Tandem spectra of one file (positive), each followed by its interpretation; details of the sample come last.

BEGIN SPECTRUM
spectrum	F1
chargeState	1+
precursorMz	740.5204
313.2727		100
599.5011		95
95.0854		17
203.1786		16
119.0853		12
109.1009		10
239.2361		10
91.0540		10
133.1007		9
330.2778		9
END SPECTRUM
Level 3: PE 36:4 | C41H74NO8P | [M+H]+. Eluted at 3054 s.
Peaks: 91.0540 C7H7+; 95.0854 C7H11+; 109.1009 C8H13+; 119.0853 C9H11+; 133.1007 C10H13+; 203.1786 C15H23+; 239.2361 C16H31O+; 313.2727 C19H37O3+; 330.2778 C22H36NO+; 599.5011 C39H67O4+ (loss of C2H8NO4P)

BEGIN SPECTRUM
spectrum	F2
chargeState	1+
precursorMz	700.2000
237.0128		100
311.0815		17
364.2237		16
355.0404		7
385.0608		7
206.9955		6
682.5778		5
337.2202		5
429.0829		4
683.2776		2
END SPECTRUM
The ion is best explained as C32H37F3NO11S+. Eluted at 3274 s.
Peaks: 364.2237 C22H29F3N+; 385.0608 C10H19F2O11S+

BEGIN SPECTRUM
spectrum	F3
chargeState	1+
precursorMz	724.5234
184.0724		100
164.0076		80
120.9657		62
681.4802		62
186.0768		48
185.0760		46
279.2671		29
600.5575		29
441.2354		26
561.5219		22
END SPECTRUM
Composition C39H76NNaO7P+; not identified further. Class: Glycerophospholipids. (p = 0.95). Eluted at 3459 s.
Peaks: 164.0076 C2H8NNaO4P+; 279.2671 C19H35O+; 441.2354 C21H39NaO6P+; 681.4802 C37H71NaO7P+ (loss of C2H5N)

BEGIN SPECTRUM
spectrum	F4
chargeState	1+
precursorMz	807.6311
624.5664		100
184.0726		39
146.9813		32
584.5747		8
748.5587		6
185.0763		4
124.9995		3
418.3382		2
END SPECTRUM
Lipid SM 40:2;O2 (C45H89N2O6P, [M+Na]+); chains and positions are not fixed. (p = 0.94). Eluted at 3473 s.
Peaks: 146.9813 C2H5NaO4P+; 748.5587 C42H80NNaO6P+ (loss of C3H9N)

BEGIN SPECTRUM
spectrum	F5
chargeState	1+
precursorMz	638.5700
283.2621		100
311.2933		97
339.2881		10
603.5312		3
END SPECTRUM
Ion C39H76NO5+, likely [M+NH4]+ of C39H72O5; structure open. (p = 0.99). Eluted at 3527 s.
Peaks: 283.2621 C18H35O2+; 311.2933 C20H39O2+; 339.2881 C21H39O3+

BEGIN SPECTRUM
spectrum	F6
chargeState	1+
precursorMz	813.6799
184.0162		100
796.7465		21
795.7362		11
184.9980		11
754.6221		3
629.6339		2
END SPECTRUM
Lipid SM 42:2;O2 (C47H93N2O6P, [M+H]+); chains and positions are not fixed. This ion alone may not settle the call. (p = 0.90). Eluted at 3752 s.
Peaks: 184.0162 C7H7NO3P+

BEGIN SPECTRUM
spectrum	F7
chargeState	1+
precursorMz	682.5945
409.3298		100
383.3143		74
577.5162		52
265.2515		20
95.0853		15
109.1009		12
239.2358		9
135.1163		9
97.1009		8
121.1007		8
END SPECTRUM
Ion C41H80NO6+, likely [M+NH4]+ of C41H76O6; structure open. Class: Glycerolipids. (p = 1.00). Eluted at 3796 s.
Peaks: 95.0853 C7H11+; 97.1009 C7H13+; 109.1009 C8H13+; 121.1007 C9H13+; 135.1163 C10H15+; 239.2358 C16H31O+; 265.2515 C18H33O+; 383.3143 C23H43O4+; 409.3298 C25H45O4+; 577.5162 C37H69O4+ (loss of C4H11NO2)

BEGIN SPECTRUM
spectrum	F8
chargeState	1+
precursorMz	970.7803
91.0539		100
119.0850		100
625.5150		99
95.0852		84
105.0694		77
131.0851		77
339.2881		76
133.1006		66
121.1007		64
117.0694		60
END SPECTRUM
Ion formula probably C63H104NO6+. Eluted at 4096 s.
Peaks: 91.0539 C7H7+; 95.0852 C7H11+; 105.0694 C8H9+; 117.0694 C9H9+; 119.0850 C9H11+; 121.1007 C9H13+; 131.0851 C10H11+; 133.1006 C10H13+; 339.2881 C21H39O3+; 625.5150 C41H69O4+

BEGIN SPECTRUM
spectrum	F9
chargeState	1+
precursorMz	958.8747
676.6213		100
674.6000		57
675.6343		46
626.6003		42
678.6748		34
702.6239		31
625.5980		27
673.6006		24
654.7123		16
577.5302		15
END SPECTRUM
Composition C61H116NO6+; not identified further. (p = 0.97). Eluted at 4232 s.
Peaks: 626.6003 C43H78O2+•; 673.6006 C43H79NO4+•; 676.6213 C43H82NO4+; 678.6748 C44H88NO3+

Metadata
Species: Mus musculus
Mass spectrometer: LTQ Orbitrap Velos
Preparation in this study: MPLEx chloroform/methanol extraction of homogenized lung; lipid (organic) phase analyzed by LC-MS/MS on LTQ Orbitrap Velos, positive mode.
Sample metadata: material: lung; method: lipidomics LC-MS/MS positive mode, LTQ Orbitrap Velos; time: 4 days
Project: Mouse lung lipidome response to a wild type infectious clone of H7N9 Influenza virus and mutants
Tags: omics, lipidomics, H7N9
MassIVE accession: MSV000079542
